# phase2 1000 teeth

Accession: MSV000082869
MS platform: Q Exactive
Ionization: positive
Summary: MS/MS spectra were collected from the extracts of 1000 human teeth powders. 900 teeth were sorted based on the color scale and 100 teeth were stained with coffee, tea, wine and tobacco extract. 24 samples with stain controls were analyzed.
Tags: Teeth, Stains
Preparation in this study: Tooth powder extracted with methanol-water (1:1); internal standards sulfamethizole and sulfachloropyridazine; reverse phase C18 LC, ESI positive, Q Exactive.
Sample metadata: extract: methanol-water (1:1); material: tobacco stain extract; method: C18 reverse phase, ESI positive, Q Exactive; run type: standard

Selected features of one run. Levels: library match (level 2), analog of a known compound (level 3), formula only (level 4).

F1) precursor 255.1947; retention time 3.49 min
large (over 40%) | 81.0698 [C6H9+ (C9H18O3 lost)], 93.0697 [C7H9+ (C8H18O3 lost)], 95.0853 [C7H11+ (C8H16O3 lost)], 97.0646 [C6H9O+ (C9H18O2 lost)], 107.0853 [C8H11+ (C7H16O3 lost)], 109.1009 [C8H13+ (C7H14O3 lost)], 119.0853 [C9H11+ (C6H16O3 lost)], 121.1009 [C9H13+ (C6H14O3 lost)], 161.1321 [C12H17+ (C3H10O3 lost)], 195.1375 [C12H19O2+ (C3H8O lost)]
Interpretation: Composition C15H27O3+; not identified further. (p = 1.00)

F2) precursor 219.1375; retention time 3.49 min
large (over 40%) | 133.1009 [C10H13+ (C4H6O2 lost)], 161.1322 [C12H17+ (C2H2O2 lost)], 173.1321 [C13H17+ (CH2O2 lost)]
medium (10 to 40%) | 105.0697 [C8H9+ (C6H10O2 lost)], 119.0853 [C9H11+ (C5H8O2 lost)], 145.1008 [C11H13+ (C3H6O2 lost)], 159.1165 [C12H15+ (C2H4O2 lost)], 165.1271 [C11H17O+ (C3H2O lost)], 191.1426 [C13H19O+ (CO lost)], 201.1631
Interpretation: Composition C14H19O2+; not identified further. (p = 1.00)

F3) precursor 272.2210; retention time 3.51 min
large (over 40%) | 81.0698 [C6H9+ (C9H21NO3 lost)], 93.0697 [C7H9+ (C8H21NO3 lost)], 95.0853 [C7H11+ (C8H19NO3 lost)], 109.1009 [C8H13+ (C7H17NO3 lost)], 121.1009 [C9H13+ (C6H17NO3 lost)], 127.1114 [C8H15O+ (C7H15NO2 lost)], 137.1321 [C10H17+ (C5H13NO3 lost)], 161.1321 [C12H17+ (C3H13NO3 lost)], 177.1633 [C13H21+ (C2H9NO3 lost)]
medium (10 to 40%) | 107.0852 [C8H11+ (C7H19NO3 lost)]
Interpretation: Composition C15H30NO3+; not identified further. (p = 1.00)

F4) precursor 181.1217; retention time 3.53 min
large (over 40%) | 181.1217 [precursor]
medium (10 to 40%) | 107.0852 [C8H11+ (C3H6O2 lost)], 135.1164 [C10H15+ (CH2O2 lost)], 163.1113 [C11H15O+ (H2O lost)]
small (up to 10%) | 81.0698 [C6H9+ (C5H8O2 lost)], 93.0696 [C7H9+ (C4H8O2 lost)], 95.0853 [C7H11+ (C4H6O2 lost)], 121.1008 [C9H13+ (C2H4O2 lost)], 139.0749 [C8H11O2+ (C3H6 lost)], 145.1008 [C11H13+ (2 H2O lost)]
Interpretation: Neutral formula C11H16O2 ([M+H]+); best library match Dihydroactinidiolide, SMILES CC1(C)CCCC2(C)OC(=O)C=C12.

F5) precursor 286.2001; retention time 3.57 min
large (over 40%) | 83.0491 [C5H7O+], 97.0646 [C6H9O+ (C9H19NO3 lost)], 109.1009 [C8H13+ (C7H15NO4 lost)], 115.0751 [C6H11O2+ (C9H17NO2 lost)], 121.1009 [C9H13+ (C6H15NO4 lost)], 127.1114 [C8H15O+ (C7H13NO3 lost)], 251.1635 [C15H23O3+ (H2O + NH3 lost)]
medium (10 to 40%) | 81.0698 [C6H9+], 101.0595 [C5H9O2+ (C10H19NO2 lost)], 119.0852 [C9H11+ (C6H17NO4 lost)]
Interpretation: Composition C15H28NO4+; not identified further. (p = 0.93)

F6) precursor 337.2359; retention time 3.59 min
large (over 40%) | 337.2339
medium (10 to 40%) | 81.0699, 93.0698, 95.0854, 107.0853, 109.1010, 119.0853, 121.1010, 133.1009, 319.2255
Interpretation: No annotation.

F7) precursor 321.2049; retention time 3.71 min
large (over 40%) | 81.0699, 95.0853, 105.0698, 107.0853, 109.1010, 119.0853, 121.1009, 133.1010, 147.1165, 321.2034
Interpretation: Unassigned.

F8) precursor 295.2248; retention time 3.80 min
large (over 40%) | 95.0853 [C7H11+], 107.0853 [C8H11+ (C10H20O3 lost)], 109.1009 [C8H13+ (C10H18O3 lost)], 121.1009 [C9H13+ (C9H18O3 lost)], 295.2232 [precursor]
medium (10 to 40%) | 81.0699 [C6H9+], 93.0697 [C7H9+], 123.1164 [C9H15+ (C9H16O3 lost)], 135.1164 [C10H15+ (C8H16O3 lost)], 147.1165 [C11H15+ (C7H16O3 lost)]
Interpretation: Tentative: FA 18:3;O (C18H30O3, [M+H]+). Compound class: fatty acid.

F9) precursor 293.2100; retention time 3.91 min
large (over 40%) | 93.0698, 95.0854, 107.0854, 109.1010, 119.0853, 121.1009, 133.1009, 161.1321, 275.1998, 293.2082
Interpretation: No confident match or formula.

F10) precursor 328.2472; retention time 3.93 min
large (over 40%) | 93.0697 [C7H9+], 95.0854 [C7H11+], 107.0853 [C8H11+], 109.1010 [C8H13+], 119.0853 [C9H11+], 121.1009 [C9H13+], 161.1321 [C12H17+ (C6H17NO4 lost)], 275.1997 [C18H27O2+ (2 H2O + NH3 lost)]
medium (10 to 40%) | 133.1009 [C10H13+ (C8H21NO4 lost)], 293.2101 [C18H29O3+ (H2O + NH3 lost)]
Interpretation: Composition C18H34NO4+; not identified further. (p = 0.99)

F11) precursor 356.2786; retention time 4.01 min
large (over 40%) | 95.0853 [C7H11+], 107.0853 [C8H11+], 121.1009 [C9H13+], 123.1165 [C9H15+], 135.1165 [C10H15+], 139.1114 [C9H15O+], 187.1477 [C14H19+ (C6H19NO4 lost)], 261.2204 [C18H29O+ (C2H9NO3 lost)], 263.1997 [C17H27O2+ (C3H11NO2 lost)], 303.2305 [C20H31O2+ (2 H2O + NH3 lost)]
Interpretation: Composition C20H38NO4+; not identified further. Class: Prenol lipids. (p = 1.00)

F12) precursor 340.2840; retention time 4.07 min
large (over 40%) | 95.0853 [C7H11+], 107.0852 [C8H11+], 121.1008 [C9H13+], 123.1164 [C9H15+], 133.1008 [C10H13+], 135.1164 [C10H15+], 147.1164 [C11H15+ (C9H23NO3 lost)], 269.2254 [C20H29+ (H9NO3 lost)], 287.2358 [C20H31O+ (2 H2O + NH3 lost)], 305.2461 [C20H33O2+ (H2O + NH3 lost)]
Interpretation: Ion C20H38NO3+, likely [M+NH4]+ of C20H34O3; structure open. (p = 0.98)

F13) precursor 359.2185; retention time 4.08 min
large (over 40%) | 219.1351 [C12H20NaO2+ (C8H12O2 lost)], 359.2184 [precursor]
medium (10 to 40%) | 341.2079 [C20H30NaO3+ (H2O lost)]
small (up to 10%) | 121.1008, 165.0518, 297.2176 [C19H30NaO+ (CH2O3 lost)]
Interpretation: Ion C20H32NaO4+, likely [M+Na]+ of C20H32O4; structure open. (p = 0.98)

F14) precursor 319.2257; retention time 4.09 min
large (over 40%) | 99.0438 [C5H7O2+], 105.0696 [C8H9+], 109.1009 [C8H13+], 119.0852 [C9H11+], 133.1008 [C10H13+ (C10H18O3 lost)], 145.1008 [C11H13+ (C9H18O3 lost)], 147.1164 [C11H15+ (C9H16O3 lost)], 159.1164 [C12H15+ (C8H16O3 lost)], 175.1112 [C12H15O+ (C8H16O2 lost)], 261.1840 [C17H25O2+ (C3H6O lost)]
Interpretation: Composition C20H31O3+; not identified further. (p = 1.00)

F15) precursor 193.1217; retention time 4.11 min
large (over 40%) | 99.0438 [C5H7O2+ (C7H10 lost)], 105.0696 [C8H9+ (C4H8O2 lost)], 133.1008 [C10H13+ (C2H4O2 lost)]
medium (10 to 40%) | 93.0697 [C7H9+ (C5H8O2 lost)], 119.0853 [C9H11+ (C3H6O2 lost)], 147.1164 [C11H15+ (CH2O2 lost)], 157.1009 [C12H13+ (2 H2O lost)], 175.1113 [C12H15O+ (H2O lost)], 193.1218 [precursor]
small (up to 10%) | 91.0540 [C7H7+ (C5H10O2 lost)]
Interpretation: Composition C12H17O2+; not identified further. (p = 1.00)

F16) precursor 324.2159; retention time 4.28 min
large (over 40%) | 175.1115 [C12H15O+ (C6H15NO3 lost)], 271.1685 [C18H23O2+ (2 H2O + NH3 lost)], 289.1788 [C18H25O3+ (H2O + NH3 lost)]
medium (10 to 40%) | 99.0437 [C5H7O2+], 121.1009 [C9H13+], 133.1008 [C10H13+ (C8H17NO4 lost)], 193.1225 [C12H17O2+ (C6H13NO2 lost)], 247.1694 [C16H23O2+ (C2H7NO2 lost)], 253.1579 [C18H21O+ (H9NO3 lost)], 307.1895 [C18H27O4+ (NH3 lost)]
Interpretation: Ion C18H30NO4+, likely [M+NH4]+ of C18H26O4; structure open. (p = 0.99)

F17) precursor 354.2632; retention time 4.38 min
large (over 40%) | 99.0440 [C5H7O2+], 107.0853 [C8H11+], 109.1009 [C8H13+], 119.0854 [C9H11+], 121.1009 [C9H13+], 133.1009 [C10H13+], 135.1165 [C10H15+], 147.1165 [C11H15+], 161.1322 [C12H17+ (C8H19NO4 lost)], 301.2151 [C20H29O2+ (2 H2O + NH3 lost)]
Interpretation: Ion C20H36NO4+, likely [M+NH4]+ of C20H32O4; structure open. Class: Prenol lipids. (p = 0.97)

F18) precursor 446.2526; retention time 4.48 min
large (over 40%) | 119.0854 [C9H11+]
medium (10 to 40%) | 107.0854 [C8H11+], 135.0802 [C9H11O+]
small (up to 10%) | 83.0493, 91.0540, 111.0441, 129.0544, 147.0651, 281.1372, 415.2109 [C24H31O6+ (CH5N lost)]
Interpretation: Composition C25H36NO6+; not identified further. (p = 1.00)

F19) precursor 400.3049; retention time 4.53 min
large (over 40%) | 85.0647 [C5H9O+], 97.0646 [C6H9O+], 121.1009 [C9H13+], 127.1115 [C8H15O+]
medium (10 to 40%) | 119.0853 [C9H11+], 145.1010 [C11H13+], 147.1164 [C11H15+], 161.1323 [C12H17+], 187.1479 [C14H19+], 223.1689 [C14H23O2+ (C8H19NO3 lost)]
Interpretation: Composition C22H42NO5+; not identified further. (p = 0.93)

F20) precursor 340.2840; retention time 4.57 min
large (over 40%) | 85.0647 [C5H9O+]
medium (10 to 40%) | 81.0699 [C6H9+], 105.0697 [C8H9+], 109.1010 [C8H13+], 111.0802 [C7H11O+], 119.0853 [C9H11+], 121.1009 [C9H13+], 147.1165 [C11H15+ (C9H23NO3 lost)], 161.1322 [C12H17+ (C8H21NO3 lost)], 287.2360 [C20H31O+ (2 H2O + NH3 lost)]
Interpretation: Ion C20H38NO3+, likely [M+NH4]+ of C20H34O3; structure open. (p = 0.90)

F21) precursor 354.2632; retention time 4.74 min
large (over 40%) | 81.0699 [C6H9+], 93.0696 [C7H9+], 95.0853 [C7H11+], 107.0854 [C8H11+], 109.0647 [C7H9O+], 109.1008 [C8H13+], 119.0854 [C9H11+], 121.1009 [C9H13+], 135.1166 [C10H15+], 161.1323 [C12H17+ (C8H19NO4 lost)]
Interpretation: Ion C20H36NO4+, likely [M+NH4]+ of C20H32O4; structure open. Class: Prenol lipids. (p = 0.95)

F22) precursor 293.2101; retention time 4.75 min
large (over 40%) | 81.0699 [C6H9+], 93.0697 [C7H9+], 99.0439 [C5H7O2+ (C13H22O lost)], 105.0698 [C8H9+ (C10H20O3 lost)], 107.0853 [C8H11+ (C10H18O3 lost)], 119.0853 [C9H11+ (C9H18O3 lost)], 133.1009 [C10H13+ (C8H16O3 lost)], 135.1165 [C10H15+ (C8H14O3 lost)], 153.1271 [C10H17O+ (C8H12O2 lost)], 161.1323 [C12H17+ (C6H12O3 lost)]
Interpretation: Composition C18H29O3+; not identified further. (p = 1.00)

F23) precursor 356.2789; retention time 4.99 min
large (over 40%) | 281.2102 [C17H29O3+ (C3H9NO lost)]
medium (10 to 40%) | 95.0853 [C7H11+], 121.1009 [C9H13+], 123.1165 [C9H15+], 135.1165 [C10H15+], 139.1114 [C9H15O+], 187.1476 [C14H19+ (C6H19NO4 lost)], 205.1582, 245.1893 [C17H25O+ (C3H13NO3 lost)], 263.1998 [C17H27O2+ (C3H11NO2 lost)]
Interpretation: Ion C20H38NO4+, likely [M+NH4]+ of C20H34O4; structure open. (p = 0.98)

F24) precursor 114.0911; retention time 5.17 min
large (over 40%) | 114.0911 [precursor]
medium (10 to 40%) | 86.0599 [C4H8NO+ (C2H4 lost)]
small (up to 10%) | 80.0345, 90.9473, 91.0011, 91.0571, 93.1239, 96.0448, 96.0803 [C6H10N+ (H2O lost)], 97.0286
Interpretation: Ion C6H12NO+, likely [M+H]+ of C6H11NO; structure open. (p = 0.97).
Ranked candidates for C6H11NO [M+H]+: 1-Ethyl-2-pyrrolidinone, CCN1CCCC1=O, p=0.17; none of these, p=0.83

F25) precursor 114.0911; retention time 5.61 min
large (over 40%) | 114.0911 [precursor]
medium (10 to 40%) | 86.0599 [C4H8NO+ (C2H4 lost)]
small (up to 10%) | 79.0541 [C6H7+ (H2O + NH3 lost)], 83.0389, 86.0965 [C5H12N+ (CO lost)], 91.0012, 91.0572, 96.0443, 96.0809 [C6H10N+ (H2O lost)]
Interpretation: Ion C6H12NO+, likely [M+H]+ of C6H11NO; structure open. (p = 0.97).
Ranked candidates for C6H11NO [M+H]+: 1-Ethyl-2-pyrrolidinone, CCN1CCCC1=O, p=0.15; none of these, p=0.85

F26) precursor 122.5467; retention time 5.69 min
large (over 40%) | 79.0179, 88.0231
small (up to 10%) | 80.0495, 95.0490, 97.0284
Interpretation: Not annotated.

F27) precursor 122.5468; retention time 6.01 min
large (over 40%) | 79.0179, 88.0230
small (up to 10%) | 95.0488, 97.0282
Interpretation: Unknown.

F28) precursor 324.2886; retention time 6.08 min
large (over 40%) | 85.0647 [C5H9O+], 95.0853 [C7H11+], 111.0802 [C7H11O+]
medium (10 to 40%) | 81.0699 [C6H9+], 93.0697 [C7H9+], 107.0853 [C8H11+], 109.1010 [C8H13+], 121.1009 [C9H13+], 123.1165 [C9H15+], 149.1322 [C11H17+ (C9H21NO2 lost)]
Interpretation: Ion C20H38NO2+, likely [M+NH4]+ of C20H34O2; structure open. (p = 0.85)

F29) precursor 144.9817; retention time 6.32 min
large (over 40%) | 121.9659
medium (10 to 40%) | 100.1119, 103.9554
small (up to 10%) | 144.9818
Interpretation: Unknown.

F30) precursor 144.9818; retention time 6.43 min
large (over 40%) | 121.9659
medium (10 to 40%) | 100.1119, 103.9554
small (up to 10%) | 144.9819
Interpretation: No annotation.

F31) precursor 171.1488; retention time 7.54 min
large (over 40%) | 89.0708 [C3H9N2O+ (C6H10 lost)], 100.1119 [C6H14N+ (C3H5NO lost)], 171.1489 [precursor]
small (up to 10%) | 83.0855 [C6H11+ (C3H8N2O lost)], 86.8958, 88.8884, 89.9155, 128.1429 [C8H18N+ (HNCO lost)]
Interpretation: Ion C9H19N2O+, likely [M+H]+ of C9H18N2O; structure open. (p = 0.98).
Ranked candidates for C9H18N2O [M+H]+: 1-Cyclohexyl-3-ethylurea, CCNC(=O)NC1CCCCC1, p=0.24; 2-amino-N-cyclohexylpropanamide, CC(N)C(=O)NC1CCCCC1, p=0.07; none of these, p=0.69

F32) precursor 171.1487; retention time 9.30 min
large (over 40%) | 89.0709 [C3H9N2O+ (C6H10 lost)], 171.1487 [precursor]
medium (10 to 40%) | 83.0855 [C6H11+ (C3H8N2O lost)]
small (up to 10%) | 100.1118 [C6H14N+ (C3H5NO lost)]
Interpretation: Ion C9H19N2O+, likely [M+H]+ of C9H18N2O; structure open. (p = 0.94).
Ranked candidates for C9H18N2O [M+H]+: 2-amino-N-cyclohexylpropanamide, CC(N)C(=O)NC1CCCCC1, p=0.08; 2-(methylamino)-N-(1-methylcyclopentyl)acetamide, CNCC(=O)NC1(C)CCCC1, p=0.04; 1-Cyclohexyl-3-ethylurea, CCNC(=O)NC1CCCCC1, p=0.04; none of these, p=0.84
